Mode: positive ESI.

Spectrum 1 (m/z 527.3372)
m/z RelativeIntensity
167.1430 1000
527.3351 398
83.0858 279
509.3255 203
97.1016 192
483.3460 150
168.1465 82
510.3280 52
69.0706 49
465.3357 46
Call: The ion is C32H47O6+. Estimated probability 0.94. RT 912 s.
Peak assignments: 527.3351 C32H47O6+ precursor | 509.3255 C32H45O5+ (H2O lost) | 483.3460 C31H47O4+ (CO2 lost) | 465.3357 C31H45O3+ (CH2O3 lost) | 167.1430 C11H19O+ | 97.1016 C7H13+ | 83.0858 C6H11+ | 69.0706 C5H9+

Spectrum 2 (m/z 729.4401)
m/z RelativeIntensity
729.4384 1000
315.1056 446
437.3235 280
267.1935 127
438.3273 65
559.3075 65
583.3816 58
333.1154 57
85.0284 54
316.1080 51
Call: Ion C36H66NaO13+, likely [M+Na]+ of C36H66O13; structure open. Estimated probability 0.98. RT 843 s.
Structure candidates for C36H66O13 [M+Na]+, most likely first: CCCCCCCCCCCC(CC(=O)OC(CCCCCCC)CC(=O)O)OC1OC(C)C(O)C(O)C1OC1OC(C)C(O)C(O)C1O (in silico) (0.19) | none of these (0.81)
Peak assignments: 729.4384 C36H66NaO13+ precursor | 583.3816 C30H56NaO9+ | 559.3075 C26H48NaO11+ | 437.3235 C24H46NaO5+ | 333.1154 C12H22NaO9+ | 315.1056 C12H20NaO8+ | 267.1935 C14H28NaO3+ | 85.0284 C4H5O2+

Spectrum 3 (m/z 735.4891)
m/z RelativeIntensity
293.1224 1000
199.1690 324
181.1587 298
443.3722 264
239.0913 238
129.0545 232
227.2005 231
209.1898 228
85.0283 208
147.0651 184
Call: Ion C38H71O13+, likely [M+H]+ of C38H70O13; structure open. Estimated probability 1.00. RT 929 s.
Structure candidates for C38H70O13 [M+H]+, most likely first: CCCCCCCCCCCC(CC(=O)OC(CCCCCCCCC)CC(=O)O)OC1OC(C)C(O)C(O)C1OC1OC(C)C(O)C(O)C1O (in silico) (0.12) | CCCCCCCCCCCC(CC(=O)O)OC(=O)CC(CCCCCCCCC)OC1OC(C)C(O)C(O)C1OC1OC(C)C(O)C(O)C1O (in silico) (0.06) | none of these (0.82)
Peak assignments: 443.3722 C26H51O5+ | 293.1224 C12H21O8+ | 239.0913 C12H15O5+ | 227.2005 C14H27O2+ | 209.1898 C14H25O+ | 199.1690 C12H23O2+ | 181.1587 C12H21O+ | 147.0651 C6H11O4+ | 129.0545 C6H9O3+ | 85.0283 C4H5O2+

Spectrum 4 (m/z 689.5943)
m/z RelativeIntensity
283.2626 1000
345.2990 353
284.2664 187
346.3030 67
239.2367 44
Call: The ion is C40H81O8+. Estimated probability 0.94. RT 929 s.
Structure candidates for C20H40O4 [2M+H]+, most likely first: 2-(2-hydroxyethoxy)ethyl hexadecanoate, CCCCCCCCCCCCCCCC(=O)OCCOCCO (0.30) | none of these (0.70)
Peak assignments: 345.2990 C20H41O4+ | 283.2626 C18H35O2+ | 239.2367 C16H31O+

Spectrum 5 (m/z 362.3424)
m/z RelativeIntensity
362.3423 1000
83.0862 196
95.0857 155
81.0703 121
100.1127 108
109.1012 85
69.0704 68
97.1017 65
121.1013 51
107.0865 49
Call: Ion C24H44NO+, likely [M+H]+ of C24H43NO; structure open. Estimated probability 0.99. RT 976 s.
Peak assignments: 362.3423 C24H44NO+ precursor | 121.1013 C9H13+ | 109.1012 C8H13+ | 107.0865 C8H11+ | 100.1127 C6H14N+ | 97.1017 C7H13+ | 95.0857 C7H11+ | 83.0862 C6H11+ | 81.0703 C6H9+ | 69.0704 C5H9+

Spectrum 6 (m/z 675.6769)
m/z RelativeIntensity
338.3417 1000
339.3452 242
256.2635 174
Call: The ion is C44H87N2O2+. Estimated probability 0.96. RT 1024 s.
Peak assignments: 338.3417 C22H44NO+ | 256.2635 C16H34NO+

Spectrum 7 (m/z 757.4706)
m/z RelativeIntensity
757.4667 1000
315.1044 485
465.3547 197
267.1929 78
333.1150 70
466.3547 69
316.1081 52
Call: Ion C38H70NaO13+, likely [M+Na]+ of C38H70O13; structure open. Class: Fatty Acyls. Estimated probability 0.98. RT 930 s.
Structure candidates for C38H70O13 [M+Na]+, most likely first: CCCCCCCCCCCC(CC(=O)OC(CCCCCCCCC)CC(=O)O)OC1OC(C)C(O)C(O)C1OC1OC(C)C(O)C(O)C1O (in silico) (0.21) | none of these (0.79)
Peak assignments: 757.4667 C38H70NaO13+ precursor | 465.3547 C26H50NaO5+ | 333.1150 C12H22NaO9+ | 315.1044 C12H20NaO8+ | 267.1929 C14H28NaO3+

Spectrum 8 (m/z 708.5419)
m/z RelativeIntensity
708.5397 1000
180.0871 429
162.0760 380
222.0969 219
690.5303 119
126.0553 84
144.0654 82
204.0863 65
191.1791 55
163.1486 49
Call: C41H73NO8, seen as [M+H]+. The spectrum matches Bacteriohopanetetrol carbapseudopentose ether, CC(CCC(O)C(O)C(O)COC1C(N)C(O)C(O)C1(O)CO)C1CCC2(C)C1CCC1(C)C2CCC2C3(C)CCCC(C)(C)C3CCC21C (MSI level 2). RT 912 s.
Peak assignments: 708.5397 C41H74NO8+ precursor | 690.5303 C41H72NO7+ (H2O lost) | 222.0969 C8H16NO6+ | 204.0863 C8H14NO5+ | 191.1791 C14H23+ | 180.0871 C6H14NO5+ | 163.1486 C12H19+ | 162.0760 C6H12NO4+ | 144.0654 C6H10NO3+ | 126.0553 C6H8NO2+

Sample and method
Species: Burkholderia
MS platform: impact
Preparation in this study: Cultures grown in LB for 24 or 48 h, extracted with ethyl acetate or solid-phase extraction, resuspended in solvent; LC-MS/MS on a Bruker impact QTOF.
Extract: solid-phase extraction
Strain: Burkholderia multivorans CF-1
Medium: LB
Time: 48 h
Data set: Burkholderia trimethoprim LB
Repository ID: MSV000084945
